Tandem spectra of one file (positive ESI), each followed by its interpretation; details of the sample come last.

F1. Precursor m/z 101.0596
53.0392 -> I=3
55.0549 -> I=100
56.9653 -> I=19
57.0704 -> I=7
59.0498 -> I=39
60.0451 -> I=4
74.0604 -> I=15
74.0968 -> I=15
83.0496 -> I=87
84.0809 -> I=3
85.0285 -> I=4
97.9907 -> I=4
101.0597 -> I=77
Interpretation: Ion C5H9O2+, likely [M+H]+ of C5H8O2; structure open. Elutes at 218 s.
Peak formulas, by exact mass: 55.0549: C4H7+ loss of CH2O2; 57.0704: C4H9+ loss of CO2; 59.0498: C3H7O+ loss of C2H2O; 83.0496: C5H7O+ loss of H2O; 85.0285: C4H5O2+ loss of CH4; 101.0597: precursor
Structure candidates for C5H8O2 [M+H]+, most likely first: Acetylacetone, CC(=O)CC(C)=O (0.35); 4-Oxopentanal, CC(=O)CCC=O (0.10); Glutaraldehyde, O=CCCCC=O (0.09); something else (0.46)

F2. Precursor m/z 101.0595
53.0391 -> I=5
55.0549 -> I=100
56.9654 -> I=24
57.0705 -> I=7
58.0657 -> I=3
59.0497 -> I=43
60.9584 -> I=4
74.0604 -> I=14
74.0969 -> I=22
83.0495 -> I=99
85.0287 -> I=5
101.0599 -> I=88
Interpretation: The ion is C5H9O2+. Possibly formed in the source. Elutes at 207 s.
Peak formulas, by exact mass: 53.0391: C4H5+ loss of CH4O2; 55.0549: C4H7+ loss of CH2O2; 57.0705: C4H9+ loss of CO2; 59.0497: C3H7O+ loss of C2H2O; 83.0495: C5H7O+ loss of H2O; 85.0287: C4H5O2+ loss of CH4; 101.0599: precursor

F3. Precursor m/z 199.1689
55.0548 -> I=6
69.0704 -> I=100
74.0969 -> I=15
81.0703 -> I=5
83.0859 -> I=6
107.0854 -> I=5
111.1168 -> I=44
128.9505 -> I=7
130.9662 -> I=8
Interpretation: The ion is C12H23O2+. Elutes at 207 s.
Peak formulas, by exact mass: 55.0548: C4H7+; 69.0704: C5H9+; 81.0703: C6H9+; 83.0859: C6H11+; 107.0854: C8H11+ loss of C4H12O2; 111.1168: C8H15+ loss of C4H8O2

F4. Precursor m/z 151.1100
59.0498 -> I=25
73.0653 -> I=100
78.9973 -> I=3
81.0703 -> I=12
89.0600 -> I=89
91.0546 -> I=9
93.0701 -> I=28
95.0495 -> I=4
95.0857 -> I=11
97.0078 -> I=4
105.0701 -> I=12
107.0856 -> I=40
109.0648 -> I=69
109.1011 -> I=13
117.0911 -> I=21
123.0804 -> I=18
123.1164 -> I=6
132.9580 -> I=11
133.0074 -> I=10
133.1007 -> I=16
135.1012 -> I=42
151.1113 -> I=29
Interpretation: The ion is C10H15O+. Elutes at 198 s.
Peak formulas, by exact mass: 59.0498: C3H7O+ loss of C7H8; 73.0653: C4H9O+ loss of C6H6; 81.0703: C6H9+ loss of C4H6O; 91.0546: C7H7+ loss of C3H8O; 93.0701: C7H9+ loss of C3H6O; 95.0495: C6H7O+ loss of C4H8; 95.0857: C7H11+ loss of C3H4O; 105.0701: C8H9+ loss of C2H6O; 107.0856: C8H11+ loss of C2H4O; 109.0648: C7H9O+ loss of C3H6; 109.1011: C8H13+ loss of C2H2O; 123.0804: C8H11O+ loss of C2H4; 123.1164: C9H15+ loss of CO; 133.1007: C10H13+ loss of H2O; 151.1113: precursor

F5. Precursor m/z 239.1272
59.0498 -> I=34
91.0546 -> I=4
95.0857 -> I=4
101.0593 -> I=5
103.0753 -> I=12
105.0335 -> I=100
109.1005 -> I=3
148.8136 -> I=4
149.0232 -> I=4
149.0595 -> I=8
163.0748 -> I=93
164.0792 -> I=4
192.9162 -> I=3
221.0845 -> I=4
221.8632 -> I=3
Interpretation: Ion C13H19O4+, likely [M+H]+ of C13H18O4; structure open. Elutes at 233 s.
Peak formulas, by exact mass: 59.0498: C3H7O+; 91.0546: C7H7+; 95.0857: C7H11+; 101.0593: C5H9O2+; 103.0753: C5H11O2+; 105.0335: C7H5O+; 149.0595: C9H9O2+ loss of C4H10O2; 163.0748: C10H11O2+ loss of C3H8O2
Structure candidates for C13H18O4 [M+H]+, most likely first: 2-[2-(2-methoxyethoxy)ethoxy]-1-phenylethanone, COCCOCCOCC(=O)c1ccccc1 (0.14); 1-(2-hydroxypropoxy)propan-2-yl benzoate, CC(O)COCC(C)OC(=O)c1ccccc1 (0.09); something else (0.77)

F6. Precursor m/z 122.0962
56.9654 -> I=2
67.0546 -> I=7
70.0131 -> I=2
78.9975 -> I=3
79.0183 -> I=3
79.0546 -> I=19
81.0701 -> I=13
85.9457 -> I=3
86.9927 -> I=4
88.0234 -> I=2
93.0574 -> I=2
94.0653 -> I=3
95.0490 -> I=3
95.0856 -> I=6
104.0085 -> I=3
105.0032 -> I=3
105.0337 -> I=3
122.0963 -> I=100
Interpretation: The ion is C8H12N+. Elutes at 194 s.
Peak formulas, by exact mass: 67.0546: C5H7+ loss of C3H5N; 79.0546: C6H7+ loss of C2H5N; 81.0701: C6H9+ loss of C2H3N; 93.0574: C6H7N+•; 94.0653: C6H8N+ loss of C2H4; 95.0856: C7H11+ loss of HCN; 122.0963: precursor

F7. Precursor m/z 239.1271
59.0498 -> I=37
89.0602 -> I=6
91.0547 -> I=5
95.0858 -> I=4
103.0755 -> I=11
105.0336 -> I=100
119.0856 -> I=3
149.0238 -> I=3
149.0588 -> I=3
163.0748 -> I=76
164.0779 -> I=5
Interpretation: Ion C13H19O4+, likely [M+H]+ of C13H18O4; structure open. Elutes at 221 s.
Peak formulas, by exact mass: 59.0498: C3H7O+; 89.0602: C4H9O2+; 91.0547: C7H7+; 103.0755: C5H11O2+; 105.0336: C7H5O+; 163.0748: C10H11O2+ loss of C3H8O2
Structure candidates for C13H18O4 [M+H]+, most likely first: 2-[2-(2-methoxyethoxy)ethoxy]-1-phenylethanone, COCCOCCOCC(=O)c1ccccc1 (0.14); 1-(2-hydroxypropoxy)propan-2-yl benzoate, CC(O)COCC(C)OC(=O)c1ccccc1 (0.09); something else (0.77)

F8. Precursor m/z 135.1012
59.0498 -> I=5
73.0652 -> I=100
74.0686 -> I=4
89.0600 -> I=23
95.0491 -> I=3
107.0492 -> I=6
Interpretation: The ion is C6H15O3+. Class: Organooxygen compounds. Elutes at 191 s.
Peak formulas, by exact mass: 59.0498: C3H7O+ loss of C3H8O2; 73.0652: C4H9O+ loss of C2H6O2; 89.0600: C4H9O2+ loss of C2H6O

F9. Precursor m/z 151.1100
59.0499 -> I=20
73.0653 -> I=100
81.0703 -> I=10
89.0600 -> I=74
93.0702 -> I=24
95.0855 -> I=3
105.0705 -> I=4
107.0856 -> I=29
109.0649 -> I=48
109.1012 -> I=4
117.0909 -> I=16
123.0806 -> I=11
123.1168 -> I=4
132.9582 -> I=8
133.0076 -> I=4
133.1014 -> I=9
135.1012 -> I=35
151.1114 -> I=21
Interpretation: The ion is C10H15O+. Elutes at 234 s.
Peak formulas, by exact mass: 59.0499: C3H7O+ loss of C7H8; 73.0653: C4H9O+ loss of C6H6; 81.0703: C6H9+ loss of C4H6O; 93.0702: C7H9+ loss of C3H6O; 107.0856: C8H11+ loss of C2H4O; 109.0649: C7H9O+ loss of C3H6; 123.0806: C8H11O+ loss of C2H4; 123.1168: C9H15+ loss of CO; 133.1014: C10H13+ loss of H2O; 151.1114: precursor

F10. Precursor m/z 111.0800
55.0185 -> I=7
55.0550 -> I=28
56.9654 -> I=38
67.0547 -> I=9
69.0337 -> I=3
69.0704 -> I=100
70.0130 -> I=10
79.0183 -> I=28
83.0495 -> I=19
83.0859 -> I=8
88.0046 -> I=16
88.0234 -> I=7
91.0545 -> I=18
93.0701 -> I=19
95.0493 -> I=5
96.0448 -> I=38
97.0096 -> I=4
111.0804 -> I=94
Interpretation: The ion is C7H11O+. Elutes at 203 s.
Peak formulas, by exact mass: 55.0185: C3H3O+ loss of C4H8; 55.0550: C4H7+ loss of C3H4O; 67.0547: C5H7+ loss of C2H4O; 69.0704: C5H9+ loss of C2H2O; 83.0495: C5H7O+ loss of C2H4; 83.0859: C6H11+ loss of CO; 93.0701: C7H9+ loss of H2O; 95.0493: C6H7O+ loss of CH4; 111.0804: precursor

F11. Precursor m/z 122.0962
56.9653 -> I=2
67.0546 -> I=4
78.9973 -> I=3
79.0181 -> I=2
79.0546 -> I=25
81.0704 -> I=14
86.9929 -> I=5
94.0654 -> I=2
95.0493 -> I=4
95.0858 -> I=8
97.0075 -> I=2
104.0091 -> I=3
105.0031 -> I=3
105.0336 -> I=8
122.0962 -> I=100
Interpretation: The ion is C8H12N+. Elutes at 215 s.
Peak formulas, by exact mass: 67.0546: C5H7+ loss of C3H5N; 79.0546: C6H7+ loss of C2H5N; 81.0704: C6H9+ loss of C2H3N; 94.0654: C6H8N+ loss of C2H4; 95.0858: C7H11+ loss of HCN; 122.0962: precursor

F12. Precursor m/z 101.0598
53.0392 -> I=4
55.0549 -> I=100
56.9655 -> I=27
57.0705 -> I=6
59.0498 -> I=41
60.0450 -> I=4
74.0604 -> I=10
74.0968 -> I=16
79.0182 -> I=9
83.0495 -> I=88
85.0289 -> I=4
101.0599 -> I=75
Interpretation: Ion C5H9O2+, likely [M+H]+ of C5H8O2; structure open. Elutes at 196 s.
Peak formulas, by exact mass: 53.0392: C4H5+ loss of CH4O2; 55.0549: C4H7+ loss of CH2O2; 57.0705: C4H9+ loss of CO2; 59.0498: C3H7O+ loss of C2H2O; 83.0495: C5H7O+ loss of H2O; 85.0289: C4H5O2+ loss of CH4; 101.0599: precursor
Structure candidates for C5H8O2 [M+H]+, most likely first: Acetylacetone, CC(=O)CC(C)=O (0.19); 4-Oxopentanal, CC(=O)CCC=O (0.10); Glutaraldehyde, O=CCCCC=O (0.09); something else (0.62)

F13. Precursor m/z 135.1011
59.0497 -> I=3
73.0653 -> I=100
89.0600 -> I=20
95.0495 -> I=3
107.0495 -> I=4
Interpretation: The ion is C6H15O3+. Class: Organooxygen compounds. Elutes at 212 s.
Peak formulas, by exact mass: 73.0653: C4H9O+ loss of C2H6O2; 89.0600: C4H9O2+ loss of C2H6O

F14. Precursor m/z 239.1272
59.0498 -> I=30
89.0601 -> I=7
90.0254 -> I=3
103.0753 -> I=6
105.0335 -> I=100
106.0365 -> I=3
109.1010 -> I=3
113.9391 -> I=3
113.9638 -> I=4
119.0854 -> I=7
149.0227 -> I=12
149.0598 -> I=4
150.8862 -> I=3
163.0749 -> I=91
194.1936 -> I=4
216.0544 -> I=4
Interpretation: Ion C13H19O4+, likely [M+H]+ of C13H18O4; structure open. Elutes at 198 s.
Peak formulas, by exact mass: 59.0498: C3H7O+; 89.0601: C4H9O2+; 103.0753: C5H11O2+; 105.0335: C7H5O+; 119.0854: C9H11+; 163.0749: C10H11O2+ loss of C3H8O2
Structure candidates for C13H18O4 [M+H]+, most likely first: 2-[2-(2-methoxyethoxy)ethoxy]-1-phenylethanone, COCCOCCOCC(=O)c1ccccc1 (0.14); 1-(2-hydroxypropoxy)propan-2-yl benzoate, CC(O)COCC(C)OC(=O)c1ccccc1 (0.09); something else (0.77)

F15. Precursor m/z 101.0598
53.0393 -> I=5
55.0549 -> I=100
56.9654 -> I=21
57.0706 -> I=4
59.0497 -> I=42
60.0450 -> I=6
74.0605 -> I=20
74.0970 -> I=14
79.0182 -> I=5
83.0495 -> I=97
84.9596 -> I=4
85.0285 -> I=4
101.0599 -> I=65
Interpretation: The ion is C5H9O2+. Elutes at 228 s.
Peak formulas, by exact mass: 53.0393: C4H5+ loss of CH4O2; 55.0549: C4H7+ loss of CH2O2; 59.0497: C3H7O+ loss of C2H2O; 83.0495: C5H7O+ loss of H2O; 101.0599: precursor

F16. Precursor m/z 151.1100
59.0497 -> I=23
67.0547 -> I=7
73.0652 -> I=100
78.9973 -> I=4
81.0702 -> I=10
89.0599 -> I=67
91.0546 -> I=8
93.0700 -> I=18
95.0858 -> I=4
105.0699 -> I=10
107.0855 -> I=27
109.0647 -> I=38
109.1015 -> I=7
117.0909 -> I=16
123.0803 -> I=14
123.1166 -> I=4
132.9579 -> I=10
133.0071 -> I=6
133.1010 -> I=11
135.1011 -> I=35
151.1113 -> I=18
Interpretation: The ion is C10H15O+. Elutes at 212 s.
Peak formulas, by exact mass: 59.0497: C3H7O+ loss of C7H8; 67.0547: C5H7+ loss of C5H8O; 73.0652: C4H9O+ loss of C6H6; 81.0702: C6H9+ loss of C4H6O; 91.0546: C7H7+ loss of C3H8O; 93.0700: C7H9+ loss of C3H6O; 95.0858: C7H11+ loss of C3H4O; 105.0699: C8H9+ loss of C2H6O; 107.0855: C8H11+ loss of C2H4O; 109.0647: C7H9O+ loss of C3H6; 109.1015: C8H13+ loss of C2H2O; 123.0803: C8H11O+ loss of C2H4; 123.1166: C9H15+ loss of CO; 133.1010: C10H13+ loss of H2O; 151.1113: precursor

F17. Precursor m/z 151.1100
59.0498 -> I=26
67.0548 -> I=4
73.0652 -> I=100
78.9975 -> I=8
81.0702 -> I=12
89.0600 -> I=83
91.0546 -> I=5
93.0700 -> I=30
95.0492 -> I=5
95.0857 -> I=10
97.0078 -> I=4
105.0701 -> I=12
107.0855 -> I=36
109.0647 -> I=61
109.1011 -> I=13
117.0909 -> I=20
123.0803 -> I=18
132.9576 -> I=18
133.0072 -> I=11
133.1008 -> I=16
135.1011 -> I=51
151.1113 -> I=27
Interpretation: The ion is C10H15O+. Elutes at 223 s.
Peak formulas, by exact mass: 59.0498: C3H7O+ loss of C7H8; 73.0652: C4H9O+ loss of C6H6; 81.0702: C6H9+ loss of C4H6O; 91.0546: C7H7+ loss of C3H8O; 93.0700: C7H9+ loss of C3H6O; 95.0492: C6H7O+ loss of C4H8; 95.0857: C7H11+ loss of C3H4O; 105.0701: C8H9+ loss of C2H6O; 107.0855: C8H11+ loss of C2H4O; 109.0647: C7H9O+ loss of C3H6; 109.1011: C8H13+ loss of C2H2O; 123.0803: C8H11O+ loss of C2H4; 133.1008: C10H13+ loss of H2O; 151.1113: precursor

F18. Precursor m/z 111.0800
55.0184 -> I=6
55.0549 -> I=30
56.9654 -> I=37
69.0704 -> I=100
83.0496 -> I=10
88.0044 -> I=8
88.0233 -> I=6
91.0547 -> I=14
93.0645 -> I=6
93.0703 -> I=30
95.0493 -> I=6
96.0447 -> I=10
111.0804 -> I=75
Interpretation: The ion is C7H11O+. Elutes at 216 s.
Peak formulas, by exact mass: 55.0184: C3H3O+ loss of C4H8; 55.0549: C4H7+ loss of C3H4O; 69.0704: C5H9+ loss of C2H2O; 83.0496: C5H7O+ loss of C2H4; 93.0703: C7H9+ loss of H2O; 95.0493: C6H7O+ loss of CH4; 111.0804: precursor

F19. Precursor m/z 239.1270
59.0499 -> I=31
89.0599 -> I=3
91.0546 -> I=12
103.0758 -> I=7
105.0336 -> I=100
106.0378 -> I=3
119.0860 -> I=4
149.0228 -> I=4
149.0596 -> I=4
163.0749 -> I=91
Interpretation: Ion C13H19O4+, likely [M+H]+ of C13H18O4; structure open. Elutes at 209 s.
Peak formulas, by exact mass: 59.0499: C3H7O+; 91.0546: C7H7+; 103.0758: C5H11O2+; 105.0336: C7H5O+; 119.0860: C9H11+; 149.0596: C9H9O2+ loss of C4H10O2; 163.0749: C10H11O2+ loss of C3H8O2
Structure candidates for C13H18O4 [M+H]+, most likely first: 2-[2-(2-methoxyethoxy)ethoxy]-1-phenylethanone, COCCOCCOCC(=O)c1ccccc1 (0.14); 1-(2-hydroxypropoxy)propan-2-yl benzoate, CC(O)COCC(C)OC(=O)c1ccccc1 (0.09); something else (0.77)

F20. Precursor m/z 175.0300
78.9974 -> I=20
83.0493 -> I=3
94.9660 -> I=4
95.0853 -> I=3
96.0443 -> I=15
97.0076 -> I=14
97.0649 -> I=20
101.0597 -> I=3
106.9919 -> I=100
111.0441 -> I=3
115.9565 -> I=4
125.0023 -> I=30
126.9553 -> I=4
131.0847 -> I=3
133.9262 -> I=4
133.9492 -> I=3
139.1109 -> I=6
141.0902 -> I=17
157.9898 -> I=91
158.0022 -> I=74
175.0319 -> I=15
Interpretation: No confident match or formula. Elutes at 193 s.

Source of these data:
Listed for the study as a whole: Bacteria, Fungi
Mass spectrometer: Q Exactive Plus
Material: building material coupon swab
Setting: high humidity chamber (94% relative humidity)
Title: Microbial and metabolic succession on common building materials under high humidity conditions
Tags: metabolomics, built environment
MassIVE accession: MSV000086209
